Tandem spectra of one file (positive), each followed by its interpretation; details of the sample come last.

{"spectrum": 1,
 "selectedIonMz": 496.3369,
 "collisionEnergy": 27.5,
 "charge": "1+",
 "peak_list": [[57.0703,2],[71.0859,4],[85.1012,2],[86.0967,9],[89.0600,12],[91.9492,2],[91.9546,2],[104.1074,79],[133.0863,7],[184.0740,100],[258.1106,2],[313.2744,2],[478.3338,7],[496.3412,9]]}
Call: Level 3: LPC 16:0 | C24H50NO7P | [M+H]+. Eluted at 4.1 min.
Peak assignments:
496.3412 C24H51NO7P+ precursor
478.3338 C24H49NO6P+ loss of H2O
184.0740 C5H15NO4P+
104.1074 C5H14NO+
86.0967 C5H12N+

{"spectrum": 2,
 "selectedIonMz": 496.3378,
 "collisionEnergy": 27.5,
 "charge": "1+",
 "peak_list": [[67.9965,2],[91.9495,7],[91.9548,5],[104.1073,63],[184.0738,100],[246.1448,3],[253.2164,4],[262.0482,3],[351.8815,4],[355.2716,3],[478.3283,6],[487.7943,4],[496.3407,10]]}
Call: Fragments are those of a lysophosphatidylcholine. Mass fits LPC 16:0, C24H50NO7P, as [M+H]+. Eluted at 4.5 min.
Peak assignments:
496.3407 C24H51NO7P+ precursor
478.3283 C24H49NO6P+ loss of H2O
184.0738 C5H15NO4P+
104.1073 C5H14NO+

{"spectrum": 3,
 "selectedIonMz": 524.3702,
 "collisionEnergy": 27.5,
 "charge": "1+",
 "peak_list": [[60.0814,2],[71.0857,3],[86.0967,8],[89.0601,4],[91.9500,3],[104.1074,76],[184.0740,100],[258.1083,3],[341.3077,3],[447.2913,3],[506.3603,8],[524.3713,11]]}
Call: Level 3: LPC 18:0 | C26H54NO7P | [M+H]+. Eluted at 4.9 min.
Peak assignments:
524.3713 C26H55NO7P+ precursor
506.3603 C26H53NO6P+ loss of H2O
184.0740 C5H15NO4P+
104.1074 C5H14NO+
86.0967 C5H12N+

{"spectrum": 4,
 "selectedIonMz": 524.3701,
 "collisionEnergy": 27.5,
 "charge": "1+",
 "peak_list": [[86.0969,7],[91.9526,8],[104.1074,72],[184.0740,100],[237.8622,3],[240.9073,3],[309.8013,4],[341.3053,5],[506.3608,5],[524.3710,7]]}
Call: Level 3: LPC 18:0 | C26H54NO7P | [M+H]+. Eluted at 5.3 min.
Peak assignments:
524.3710 C26H55NO7P+ precursor
506.3608 C26H53NO6P+ loss of H2O
341.3053 C21H41O3+ loss of C5H14NO4P
184.0740 C5H15NO4P+
104.1074 C5H14NO+
86.0969 C5H12N+

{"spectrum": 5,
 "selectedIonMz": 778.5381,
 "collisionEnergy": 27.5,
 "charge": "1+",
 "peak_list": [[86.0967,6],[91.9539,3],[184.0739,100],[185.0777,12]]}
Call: Fragments are those of a phosphatidylcholine. Mass fits PC 36:6, C44H76NO8P, as [M+H]+. Eluted at 6.9 min.
Peak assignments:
184.0739 C5H15NO4P+
86.0967 C5H12N+

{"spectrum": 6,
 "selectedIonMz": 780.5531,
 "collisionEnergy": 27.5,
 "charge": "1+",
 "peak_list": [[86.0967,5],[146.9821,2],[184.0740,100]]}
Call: Likely formula C44H78NO8P ([M+H]+, ion C44H79NO8P+). Class: Glycerophospholipids. Eluted at 8.1 min.
Peak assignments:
184.0740 C5H15NO4P+
86.0967 C5H12N+

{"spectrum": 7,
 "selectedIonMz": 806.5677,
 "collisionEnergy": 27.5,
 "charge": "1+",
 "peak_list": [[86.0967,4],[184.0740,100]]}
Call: Lipid PC 38:6 (C46H80NO8P, [M+H]+); chains and positions are not fixed. Eluted at 8.7 min.
Peak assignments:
184.0740 C5H15NO4P+
86.0967 C5H12N+

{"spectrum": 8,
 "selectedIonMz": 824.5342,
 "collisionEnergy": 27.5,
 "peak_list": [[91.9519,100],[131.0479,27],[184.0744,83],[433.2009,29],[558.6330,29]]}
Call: Not annotated. Eluted at 8.8 min.

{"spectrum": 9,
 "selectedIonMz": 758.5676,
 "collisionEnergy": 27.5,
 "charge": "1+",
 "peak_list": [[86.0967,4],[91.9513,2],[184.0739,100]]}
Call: Lipid PC 34:2 (C42H80NO8P, [M+H]+); chains and positions are not fixed. Eluted at 9.5 min.
Peak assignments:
184.0739 C5H15NO4P+

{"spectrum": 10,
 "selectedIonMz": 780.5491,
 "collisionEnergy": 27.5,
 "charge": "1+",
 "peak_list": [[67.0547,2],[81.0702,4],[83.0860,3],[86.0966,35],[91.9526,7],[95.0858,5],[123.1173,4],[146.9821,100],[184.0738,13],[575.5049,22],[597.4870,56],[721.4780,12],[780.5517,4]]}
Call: Likely formula C42H80NO8P ([M+Na]+, ion C42H80NNaO8P+). Class: Glycerophospholipids. Eluted at 9.6 min.
Peak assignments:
780.5517 C42H80NNaO8P+ precursor
721.4780 C39H71NaO8P+ loss of C3H9N
146.9821 C2H5NaO4P+
95.0858 C7H11+
86.0966 C5H12N+

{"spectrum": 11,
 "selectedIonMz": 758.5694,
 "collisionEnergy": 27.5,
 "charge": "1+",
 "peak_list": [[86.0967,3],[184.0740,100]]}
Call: Lipid PC 34:2 (C42H80NO8P, [M+H]+); chains and positions are not fixed. Eluted at 9.9 min.
Peak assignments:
184.0740 C5H15NO4P+

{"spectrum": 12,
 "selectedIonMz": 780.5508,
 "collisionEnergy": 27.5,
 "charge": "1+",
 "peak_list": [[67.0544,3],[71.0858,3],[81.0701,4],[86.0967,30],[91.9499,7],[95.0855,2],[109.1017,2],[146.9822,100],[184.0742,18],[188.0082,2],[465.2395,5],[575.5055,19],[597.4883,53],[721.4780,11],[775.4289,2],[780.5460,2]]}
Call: Likely formula C42H80NO8P ([M+Na]+, ion C42H80NNaO8P+). Class: Glycerophospholipids. Eluted at 10.0 min.
Peak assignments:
780.5460 C42H80NNaO8P+ precursor
721.4780 C39H71NaO8P+ loss of C3H9N
465.2395 C23H39NaO6P+
146.9822 C2H5NaO4P+
86.0967 C5H12N+
81.0701 C6H9+

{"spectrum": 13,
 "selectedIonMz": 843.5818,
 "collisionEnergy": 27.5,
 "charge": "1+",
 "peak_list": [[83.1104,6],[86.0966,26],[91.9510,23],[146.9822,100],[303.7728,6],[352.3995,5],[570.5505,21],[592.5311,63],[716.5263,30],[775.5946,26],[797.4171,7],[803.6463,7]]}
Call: Unassigned. Eluted at 10.0 min.

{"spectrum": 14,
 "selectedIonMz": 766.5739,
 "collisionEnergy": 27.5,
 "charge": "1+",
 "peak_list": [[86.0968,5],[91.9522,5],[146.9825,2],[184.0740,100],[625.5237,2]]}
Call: The ion is C44H81NO7P+. Class: Glycerophospholipids. Eluted at 10.1 min.
Peak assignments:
184.0740 C5H15NO4P+
86.0968 C5H12N+

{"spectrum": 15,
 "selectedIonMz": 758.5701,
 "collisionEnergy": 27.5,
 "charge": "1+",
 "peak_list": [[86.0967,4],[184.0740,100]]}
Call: Lipid PC 34:2 (C42H80NO8P, [M+H]+); chains and positions are not fixed. Eluted at 10.3 min.
Peak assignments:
184.0740 C5H15NO4P+

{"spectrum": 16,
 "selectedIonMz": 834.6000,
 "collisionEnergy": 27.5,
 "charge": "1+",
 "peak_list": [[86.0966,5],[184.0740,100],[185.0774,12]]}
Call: Fragments are those of a phosphatidylcholine. Mass fits PC 40:6, C48H84NO8P, as [M+H]+. Eluted at 10.3 min.
Peak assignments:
184.0740 C5H15NO4P+
86.0966 C5H12N+

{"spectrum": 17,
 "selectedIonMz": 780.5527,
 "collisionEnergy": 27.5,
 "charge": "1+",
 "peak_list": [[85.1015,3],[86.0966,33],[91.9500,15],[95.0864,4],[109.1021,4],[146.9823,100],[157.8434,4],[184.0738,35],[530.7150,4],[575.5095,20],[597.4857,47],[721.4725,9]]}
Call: Likely formula C42H80NO8P ([M+Na]+, ion C42H80NNaO8P+). Class: Glycerophospholipids. Eluted at 10.4 min.
Peak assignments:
146.9823 C2H5NaO4P+
109.1021 C8H13+
95.0864 C7H11+
86.0966 C5H12N+

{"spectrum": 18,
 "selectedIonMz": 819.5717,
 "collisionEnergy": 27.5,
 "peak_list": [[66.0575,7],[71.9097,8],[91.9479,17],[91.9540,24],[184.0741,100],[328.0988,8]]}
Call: No confident match or formula. Eluted at 10.5 min.

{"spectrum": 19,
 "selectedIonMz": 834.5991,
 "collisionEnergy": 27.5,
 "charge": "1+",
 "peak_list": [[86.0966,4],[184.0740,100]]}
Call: Level 3: PC 40:6 | C48H84NO8P | [M+H]+. Sum composition; the individual chains are not resolved. Eluted at 10.7 min.
Peak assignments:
184.0740 C5H15NO4P+
86.0966 C5H12N+

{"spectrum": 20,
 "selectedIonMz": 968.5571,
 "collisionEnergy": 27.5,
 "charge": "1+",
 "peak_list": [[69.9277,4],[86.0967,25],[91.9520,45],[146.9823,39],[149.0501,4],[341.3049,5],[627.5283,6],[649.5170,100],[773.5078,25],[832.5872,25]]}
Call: Unknown. Eluted at 11.0 min.

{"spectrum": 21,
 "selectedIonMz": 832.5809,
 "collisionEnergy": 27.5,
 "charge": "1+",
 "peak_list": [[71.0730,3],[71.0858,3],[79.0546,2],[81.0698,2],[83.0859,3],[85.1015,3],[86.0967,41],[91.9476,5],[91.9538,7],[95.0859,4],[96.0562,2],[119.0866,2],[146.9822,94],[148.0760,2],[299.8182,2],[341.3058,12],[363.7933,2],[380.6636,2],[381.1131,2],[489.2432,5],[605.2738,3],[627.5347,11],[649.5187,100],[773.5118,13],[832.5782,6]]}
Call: The ion is C46H84NNaO8P+. Class: Glycerophospholipids. Eluted at 11.1 min.
Peak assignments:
832.5782 C46H84NNaO8P+ precursor
773.5118 C43H75NaO8P+ loss of C3H9N
341.3058 C21H41O3+
146.9822 C2H5NaO4P+
95.0859 C7H11+
86.0967 C5H12N+

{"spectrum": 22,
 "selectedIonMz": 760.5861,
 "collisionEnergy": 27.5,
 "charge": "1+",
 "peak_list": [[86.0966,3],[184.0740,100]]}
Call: Likely formula C42H82NO8P ([M+H]+, ion C42H83NO8P+). Class: Glycerophospholipids. Eluted at 11.4 min.
Peak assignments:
184.0740 C5H15NO4P+

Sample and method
Mass spectrometer: Thermo Q Exactive Orbitrap
Sample: run type: pooled QC; chromatography: Reversed phase; Thermo Acclaim C30 (150 x 2.1mm,3um); material: Blood (plasma)
Study: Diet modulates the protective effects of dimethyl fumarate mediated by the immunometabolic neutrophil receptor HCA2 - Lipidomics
